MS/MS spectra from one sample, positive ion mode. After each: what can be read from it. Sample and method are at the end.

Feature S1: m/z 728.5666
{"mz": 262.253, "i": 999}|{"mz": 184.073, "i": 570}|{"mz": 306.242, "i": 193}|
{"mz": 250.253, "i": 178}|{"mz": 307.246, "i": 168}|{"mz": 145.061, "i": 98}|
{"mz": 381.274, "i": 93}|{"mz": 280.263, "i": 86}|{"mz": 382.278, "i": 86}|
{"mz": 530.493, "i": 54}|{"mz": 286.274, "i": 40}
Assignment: Not annotated. Retention 20.7 min.

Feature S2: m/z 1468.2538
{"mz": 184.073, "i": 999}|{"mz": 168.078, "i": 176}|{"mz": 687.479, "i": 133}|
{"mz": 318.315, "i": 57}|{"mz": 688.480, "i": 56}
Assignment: Not annotated. Retention 20.6 min.

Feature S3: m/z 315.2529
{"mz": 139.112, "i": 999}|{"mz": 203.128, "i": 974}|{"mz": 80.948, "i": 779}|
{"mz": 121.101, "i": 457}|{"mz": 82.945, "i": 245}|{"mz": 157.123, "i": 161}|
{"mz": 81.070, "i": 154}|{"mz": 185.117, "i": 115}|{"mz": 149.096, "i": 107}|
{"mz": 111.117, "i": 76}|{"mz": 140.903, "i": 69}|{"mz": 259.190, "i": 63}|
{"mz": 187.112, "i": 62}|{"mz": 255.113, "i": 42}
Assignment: Ion C18H35O4+, likely [M+H]+ of C18H34O4; structure open. Likely class: Fatty Acyls. Retention 20.0 min.
Chance of each structure for C18H34O4 [M+H]+: Dibutyl sebacate, CCCCOC(=O)CCCCCCCCC(=O)OCCCC 28% | bis(2-methylpropyl) decanedioate, CC(C)COC(=O)CCCCCCCCC(=O)OCC(C)C 6% | 1-O-butyl 10-O-(2-methylpropyl) decanedioate, CCCCOC(=O)CCCCCCCCC(=O)OCC(C)C 3% | other 63%

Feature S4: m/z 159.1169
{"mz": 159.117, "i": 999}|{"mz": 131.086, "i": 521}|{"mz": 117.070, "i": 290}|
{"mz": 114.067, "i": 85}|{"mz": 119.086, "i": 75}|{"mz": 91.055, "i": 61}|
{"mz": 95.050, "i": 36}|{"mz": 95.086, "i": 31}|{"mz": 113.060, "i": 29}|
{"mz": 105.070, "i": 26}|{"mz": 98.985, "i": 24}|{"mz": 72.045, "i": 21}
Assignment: Ion formula C12H15+; adduct and structure open. Retention 19.7 min.

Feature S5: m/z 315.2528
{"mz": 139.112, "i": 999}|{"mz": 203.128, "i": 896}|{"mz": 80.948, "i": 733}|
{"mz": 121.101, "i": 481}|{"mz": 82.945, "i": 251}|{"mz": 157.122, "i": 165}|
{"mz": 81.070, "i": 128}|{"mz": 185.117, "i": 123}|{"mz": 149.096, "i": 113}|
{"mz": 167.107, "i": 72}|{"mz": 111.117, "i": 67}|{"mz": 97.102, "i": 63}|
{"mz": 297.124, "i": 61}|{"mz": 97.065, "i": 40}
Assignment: Main product ions: 203.128 C10H19O4+, 185.117 C10H17O3+, 157.122 C9H17O2+, 139.112 C9H15O+, 121.101 C9H13+, 81.070 C6H9+. Ion C18H35O4+, likely [M+H]+ of C18H34O4; structure open. Likely class: Fatty Acyls. Retention 19.4 min.
Chance of each structure for C18H34O4 [M+H]+: Dibutyl sebacate, CCCCOC(=O)CCCCCCCCC(=O)OCCCC 28% | bis(2-methylpropyl) decanedioate, CC(C)COC(=O)CCCCCCCCC(=O)OCC(C)C 6% | 1-O-butyl 10-O-(2-methylpropyl) decanedioate, CCCCOC(=O)CCCCCCCCC(=O)OCC(C)C 3% | other 63%

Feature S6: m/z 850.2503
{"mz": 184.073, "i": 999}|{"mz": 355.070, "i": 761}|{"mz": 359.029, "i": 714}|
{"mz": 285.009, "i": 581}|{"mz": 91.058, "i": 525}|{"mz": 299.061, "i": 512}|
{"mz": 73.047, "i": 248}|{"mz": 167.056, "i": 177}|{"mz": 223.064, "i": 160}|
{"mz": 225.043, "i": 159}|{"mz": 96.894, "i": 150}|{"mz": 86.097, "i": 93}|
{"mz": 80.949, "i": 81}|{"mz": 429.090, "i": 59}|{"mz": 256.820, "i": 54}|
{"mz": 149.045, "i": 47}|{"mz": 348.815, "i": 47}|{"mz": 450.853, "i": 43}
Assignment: Unknown. Retention 19.6 min.

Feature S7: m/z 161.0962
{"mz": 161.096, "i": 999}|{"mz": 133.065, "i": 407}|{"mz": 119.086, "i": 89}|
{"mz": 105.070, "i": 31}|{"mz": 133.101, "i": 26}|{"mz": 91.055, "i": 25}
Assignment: Ion formula C11H13O+; adduct and structure open. Retention 19.1 min.

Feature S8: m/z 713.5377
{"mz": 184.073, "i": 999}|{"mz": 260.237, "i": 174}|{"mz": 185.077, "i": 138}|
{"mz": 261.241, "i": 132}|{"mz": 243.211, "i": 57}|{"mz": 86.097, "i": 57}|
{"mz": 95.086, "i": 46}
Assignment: Unassigned. Retention 20.3 min.

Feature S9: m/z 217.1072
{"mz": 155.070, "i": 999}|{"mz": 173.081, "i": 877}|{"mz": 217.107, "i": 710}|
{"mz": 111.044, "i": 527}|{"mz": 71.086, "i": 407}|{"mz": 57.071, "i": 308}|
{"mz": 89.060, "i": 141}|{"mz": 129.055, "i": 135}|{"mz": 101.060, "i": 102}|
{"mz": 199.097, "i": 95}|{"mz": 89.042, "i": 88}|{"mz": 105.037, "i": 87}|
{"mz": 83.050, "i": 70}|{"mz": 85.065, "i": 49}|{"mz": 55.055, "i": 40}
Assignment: Main product ions: 173.081 C8H13O4+, 155.070 C8H11O3+, 111.044 C6H7O2+. Ion formula C10H17O5+; adduct and structure open. Retention 19.1 min.

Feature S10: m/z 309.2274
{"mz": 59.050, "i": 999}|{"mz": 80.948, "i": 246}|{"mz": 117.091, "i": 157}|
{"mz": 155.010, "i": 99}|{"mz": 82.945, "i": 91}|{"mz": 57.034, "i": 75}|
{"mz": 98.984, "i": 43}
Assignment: Fragment formulas: 117.091 C6H13O2+, 59.050 C3H7O+, 57.034 C3H5O+. Ion C15H33O6+, likely [M+H]+ of C15H32O6; structure open. Likely class: Organooxygen compounds. Retention 19.5 min.
Chance of each structure for C15H32O6 [M+H]+: PPG (5), CC(O)COC(C)COC(C)COC(C)COC(C)CO 30% | CC(O)COCC(C)OC(C)COCC(C)OC(C)CO 5% | CC(O)COC(C)COCC(C)OCC(C)OCC(C)O 3% | other 62%

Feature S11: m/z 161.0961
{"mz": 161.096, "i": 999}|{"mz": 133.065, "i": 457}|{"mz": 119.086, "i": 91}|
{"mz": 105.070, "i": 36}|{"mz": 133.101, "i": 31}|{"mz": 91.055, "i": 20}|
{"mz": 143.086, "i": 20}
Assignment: Peaks explained: 133.065 C9H9O+, 119.086 C9H11+, 105.070 C8H9+. Ion formula C11H13O+; adduct and structure open. Retention 18.6 min.

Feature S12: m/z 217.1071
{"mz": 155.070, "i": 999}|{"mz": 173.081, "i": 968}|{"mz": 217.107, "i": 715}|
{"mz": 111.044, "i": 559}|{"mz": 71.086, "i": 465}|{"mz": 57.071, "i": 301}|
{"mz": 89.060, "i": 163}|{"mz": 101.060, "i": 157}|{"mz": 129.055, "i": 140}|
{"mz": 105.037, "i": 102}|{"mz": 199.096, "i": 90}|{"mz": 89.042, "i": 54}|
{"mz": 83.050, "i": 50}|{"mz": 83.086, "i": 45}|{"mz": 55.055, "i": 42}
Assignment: Ion formula C10H17O5+; adduct and structure open. Retention 19.7 min.

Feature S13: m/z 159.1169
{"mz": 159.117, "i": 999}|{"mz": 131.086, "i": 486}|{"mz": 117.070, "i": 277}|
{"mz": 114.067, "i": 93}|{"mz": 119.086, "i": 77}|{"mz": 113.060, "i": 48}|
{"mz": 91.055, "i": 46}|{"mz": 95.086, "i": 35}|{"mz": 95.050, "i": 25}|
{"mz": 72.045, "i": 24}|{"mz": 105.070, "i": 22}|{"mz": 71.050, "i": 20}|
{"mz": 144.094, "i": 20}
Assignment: Ion formula C12H15+; adduct and structure open. Retention 19.2 min.

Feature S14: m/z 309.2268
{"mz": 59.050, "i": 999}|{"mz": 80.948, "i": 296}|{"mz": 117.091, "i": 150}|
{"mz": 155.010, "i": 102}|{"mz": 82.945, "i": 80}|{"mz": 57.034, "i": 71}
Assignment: Main product ions: 117.091 C6H13O2+, 59.050 C3H7O+, 57.034 C3H5O+. Ion C15H33O6+, likely [M+H]+ of C15H32O6; structure open. Likely class: Organooxygen compounds. Retention 20.1 min.
Chance of each structure for C15H32O6 [M+H]+: PPG (5), CC(O)COC(C)COC(C)COC(C)COC(C)CO 30% | CC(O)COCC(C)OC(C)COCC(C)OC(C)CO 5% | CC(O)COC(C)COCC(C)OCC(C)OCC(C)O 3% | other 62%

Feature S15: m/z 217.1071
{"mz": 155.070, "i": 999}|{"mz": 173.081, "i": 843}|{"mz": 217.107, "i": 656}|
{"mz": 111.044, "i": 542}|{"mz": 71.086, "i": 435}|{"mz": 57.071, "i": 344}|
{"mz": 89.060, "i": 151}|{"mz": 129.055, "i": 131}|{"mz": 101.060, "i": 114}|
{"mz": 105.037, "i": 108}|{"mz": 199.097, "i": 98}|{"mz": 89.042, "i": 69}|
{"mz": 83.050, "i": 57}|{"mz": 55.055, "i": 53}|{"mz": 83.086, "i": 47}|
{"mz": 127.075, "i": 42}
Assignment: Ion formula C10H17O5+; adduct and structure open. Retention 20.2 min.

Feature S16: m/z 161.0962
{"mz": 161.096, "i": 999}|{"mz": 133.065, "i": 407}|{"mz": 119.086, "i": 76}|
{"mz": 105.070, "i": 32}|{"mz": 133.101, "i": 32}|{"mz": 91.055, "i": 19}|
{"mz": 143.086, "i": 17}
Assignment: Main product ions: 133.101 C10H13+, 133.065 C9H9O+, 119.086 C9H11+, 105.070 C8H9+. Ion formula C11H13O+; adduct and structure open. Retention 19.7 min.

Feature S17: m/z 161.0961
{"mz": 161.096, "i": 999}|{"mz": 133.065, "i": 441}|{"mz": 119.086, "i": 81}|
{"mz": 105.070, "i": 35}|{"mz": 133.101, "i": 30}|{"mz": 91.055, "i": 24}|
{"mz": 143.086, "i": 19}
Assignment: Fragment formulas: 143.086 C11H11+, 133.101 C10H13+, 133.065 C9H9O+, 119.086 C9H11+, 105.070 C8H9+, 91.055 C7H7+. Ion formula C11H13O+; adduct and structure open. Retention 20.3 min.

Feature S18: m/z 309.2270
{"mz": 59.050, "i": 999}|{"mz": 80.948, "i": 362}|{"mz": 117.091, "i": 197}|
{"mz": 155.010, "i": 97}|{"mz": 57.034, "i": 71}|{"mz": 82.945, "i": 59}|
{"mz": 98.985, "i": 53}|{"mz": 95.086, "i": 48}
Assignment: Assigned ions: 117.091 C6H13O2+, 59.050 C3H7O+, 57.034 C3H5O+. Ion C15H33O6+, likely [M+H]+ of C15H32O6; structure open. Likely class: Organooxygen compounds. Retention 19.0 min.
Chance of each structure for C15H32O6 [M+H]+: PPG (5), CC(O)COC(C)COC(C)COC(C)COC(C)CO 30% | CC(O)COCC(C)OC(C)COCC(C)OC(C)CO 5% | CC(O)COC(C)COCC(C)OCC(C)OCC(C)O 3% | other 62%

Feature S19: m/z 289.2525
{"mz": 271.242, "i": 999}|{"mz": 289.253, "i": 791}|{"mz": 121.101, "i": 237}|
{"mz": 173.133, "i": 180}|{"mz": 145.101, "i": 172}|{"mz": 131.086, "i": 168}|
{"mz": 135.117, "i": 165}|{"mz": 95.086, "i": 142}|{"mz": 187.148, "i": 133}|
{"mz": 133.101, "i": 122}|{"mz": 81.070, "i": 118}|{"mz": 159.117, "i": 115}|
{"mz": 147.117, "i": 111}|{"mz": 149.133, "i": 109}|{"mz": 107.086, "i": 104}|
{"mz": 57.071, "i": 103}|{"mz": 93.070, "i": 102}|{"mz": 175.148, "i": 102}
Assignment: Ion formula C20H33O+; adduct and structure open. Likely class: Fatty Acyls. Retention 18.9 min.

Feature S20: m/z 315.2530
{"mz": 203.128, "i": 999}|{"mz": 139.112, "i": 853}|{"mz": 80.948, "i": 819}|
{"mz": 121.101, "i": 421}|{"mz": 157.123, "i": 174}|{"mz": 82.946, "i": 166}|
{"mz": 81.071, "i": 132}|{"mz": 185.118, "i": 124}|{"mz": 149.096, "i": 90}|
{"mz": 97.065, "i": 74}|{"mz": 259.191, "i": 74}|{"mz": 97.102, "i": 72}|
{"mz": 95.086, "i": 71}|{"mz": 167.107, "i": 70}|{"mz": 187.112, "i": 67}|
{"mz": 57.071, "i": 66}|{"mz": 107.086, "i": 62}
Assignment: Main product ions: 203.128 C10H19O4+, 185.118 C10H17O3+, 157.123 C9H17O2+, 139.112 C9H15O+, 121.101 C9H13+, 81.071 C6H9+. Ion C18H35O4+, likely [M+H]+ of C18H34O4; structure open. Likely class: Fatty Acyls. Retention 18.9 min.
Chance of each structure for C18H34O4 [M+H]+: Dibutyl sebacate, CCCCOC(=O)CCCCCCCCC(=O)OCCCC 28% | bis(2-methylpropyl) decanedioate, CC(C)COC(=O)CCCCCCCCC(=O)OCC(C)C 6% | 1-O-butyl 10-O-(2-methylpropyl) decanedioate, CCCCOC(=O)CCCCCCCCC(=O)OCC(C)C 3% | other 63%

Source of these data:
Organism listed for the study: Bathymodiolus antarcticus|1684310
Mass spectrometer: Q Exactive
Preparation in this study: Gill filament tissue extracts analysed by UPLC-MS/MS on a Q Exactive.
Material: gill filament
Dataset: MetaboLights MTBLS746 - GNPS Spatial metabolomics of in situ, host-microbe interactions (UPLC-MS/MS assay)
Keywords: GNPS Metabolomics MetaboLights
Accession: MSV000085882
